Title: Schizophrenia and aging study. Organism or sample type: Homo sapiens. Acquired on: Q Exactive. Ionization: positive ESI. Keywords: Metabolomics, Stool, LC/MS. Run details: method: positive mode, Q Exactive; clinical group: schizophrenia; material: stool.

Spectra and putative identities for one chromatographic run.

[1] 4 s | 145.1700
100.1120: 100 "C6H14N+ loss of C2H7N", 122.0193: 19, 121.9662: 10, 101.1154: 6, 72.0810: 5 "C4H10N+ loss of C4H11N", 123.9645: 5, 84.9597: 4
Likely formula C8H20N2 ([M+H]+, ion C8H21N2+). (p = 0.96)

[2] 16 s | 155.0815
137.0712: 100 "C7H9N2O+ loss of H2O", 155.0816: 65 "C7H11N2O2+ precursor", 95.0604: 61 "C5H7N2+ loss of C2H4O2", 110.0714: 26, 113.9638: 17, 72.9374: 8, 138.0745: 7, 109.0760: 7 "C6H9N2+ loss of CH2O2", 112.0870: 6, 86.0965: 6, 136.0872: 6, 96.0637: 4, 83.0604: 4 "C4H7N2+ loss of C3H4O2", 138.0553: 4, 96.0444: 4, 131.9746: 3, 58.0656: 3
Likely formula C7H10N2O2 ([M+H]+, ion C7H11N2O2+). (p = 0.96).
Chance of each structure for C7H10N2O2 [M+H]+: 3-(1-methylimidazol-4-yl)propanoic acid, Cn1cnc(CCC(=O)O)c1: 0.13 | none of these: 0.87

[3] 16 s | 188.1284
188.1283: 100 "C9H18NO3+ precursor", 126.0915: 35 "C7H12NO+ loss of C2H6O2", 84.0808: 26 "C5H10N+", 72.0810: 23 "C4H10N+", 107.0856: 12 "C8H11+ loss of CH7NO3", 172.0968: 11 "C8H14NO3+ loss of CH4", 86.0601: 10 "C4H8NO+", 130.0501: 10 "C5H8NO3+ loss of C4H10", 130.0865: 9 "C6H12NO2+ loss of C3H6O", 79.0543: 9 "C6H7+", 129.1023: 8, 70.0654: 7 "C4H8N+", 116.0707: 6 "C5H10NO2+ loss of C4H8O", 112.0757: 6 "C6H10NO+ loss of C3H8O2", 170.1175: 5 "C9H16NO2+ loss of H2O", 69.0337: 5 "C4H5O+", 114.0914: 5 "C6H12NO+ loss of C3H6O2", 144.1022: 5 "C7H14NO2+ loss of C2H4O"
Tentative composition C9H18NO3+. (p = 0.78)

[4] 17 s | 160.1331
160.1331: 100 "C8H18NO2+ precursor", 101.0597: 37 "C5H9O2+ loss of C3H9N", 60.0812: 26 "C3H10N+", 113.9638: 22, 55.0547: 7 "C4H7+", 131.9744: 6, 86.0964: 4 "C5H12N+ loss of C3H6O2", 72.9373: 4, 83.0492: 3 "C5H7O+ loss of C3H11NO", 90.9476: 3, 142.1228: 2 "C8H16NO+ loss of H2O", 102.0631: 2, 141.9588: 2, 114.0914: 2 "C6H12NO+ loss of C2H6O", 59.0495: 2 "C3H7O+", 56.9427: 1
Composition C8H18NO2+; not identified further. (p = 1.00)

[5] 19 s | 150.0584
104.0528: 100 "C4H10NS+ loss of CH2O2", 56.0499: 89 "C3H6N+ loss of C2H6O2S", 133.0320: 78 "C5H9O2S+ loss of NH3", 128.0194: 43, 102.0550: 30 "C4H8NO2+ loss of CH4S", 61.0110: 27 "C2H5S+ loss of C3H7NO2", 100.0243: 17, 150.0585: 12 "C5H12NO2S+ precursor", 110.0088: 9, 87.0263: 8 "C4H7S+ loss of CH5NO2", 74.0602: 8 "C3H8NO+ loss of C2H4OS", 105.0034: 7, 86.9927: 6, 105.0561: 5, 134.0353: 5, 82.0138: 5, 74.0238: 4 "C2H4NO2+ loss of C3H8S", 57.0532: 3
[M+H]+, C5H11NO2S, CSCCC(N)C(=O)O, Methionine [level 2]

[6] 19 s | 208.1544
208.1544: 100 "C9H22NO4+ precursor", 146.1177: 41 "C7H16NO2+ loss of C2H6O2", 70.0654: 17 "C4H8N+", 150.1125: 10 "C6H16NO3+ loss of C3H6O", 88.0757: 9 "C4H10NO+", 86.0964: 8 "C5H12N+", 132.1021: 7 "C6H14NO2+ loss of C3H8O2", 59.0496: 7 "C3H7O+", 74.0602: 6 "C3H8NO+", 96.0807: 3 "C6H10N+", 147.1208: 3, 114.0914: 2 "C6H12NO+ loss of C3H10O3", 144.0655: 2, 72.0810: 2 "C4H10N+", 122.0964: 2 "C8H12N+ loss of CH10O4", 55.0547: 2, 56.0500: 2, 58.0656: 2
Composition C9H22NO4+; not identified further. (p = 1.00).
Chance of each structure for C9H22NO4 [M]+: tris(2-hydroxyethyl)-(2-hydroxypropyl)azanium, CC(O)C[N+](CCO)(CCO)CCO: 0.19 | none of these: 0.81

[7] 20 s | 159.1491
86.0965: 100 "C5H12N+ (piece *CCCCCN)", 142.1228: 55 "C8H16NO+ loss of NH3", 159.1492: 51 "C8H19N2O+ precursor", 113.9638: 46, 131.9745: 11, 86.0601: 11 "C4H8NO+ (piece *CNC(=O)CC)", 72.9373: 7, 87.0998: 6, 143.1261: 5, 103.1230: 5 "C5H15N2+ (piece *NCCCCCN)", 90.9476: 4, 57.0339: 4 "C3H5O+", 60.0812: 4, 101.0597: 4, 69.0702: 4 "C5H9+ loss of C3H10N2O", 141.9588: 3, 128.9509: 3
Level 2: C3:0 Cadaverine | C8H18N2O | [M+H]+ | CCC(=O)NCCCCCN

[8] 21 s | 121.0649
121.0649: 100 "C8H9O+ precursor", 93.0699: 38 "C7H9+ loss of CO", 103.0542: 26 "C8H7+ loss of H2O", 91.0542: 20 "C7H7+ loss of CH2O", 95.0491: 11 "C6H7O+ loss of C2H2", 94.0732: 3, 104.0575: 2, 92.0575: 2, 105.0448: 1, 93.0447: 1, 79.0180: 1
Composition C8H9O+; not identified further. (p = 1.00)
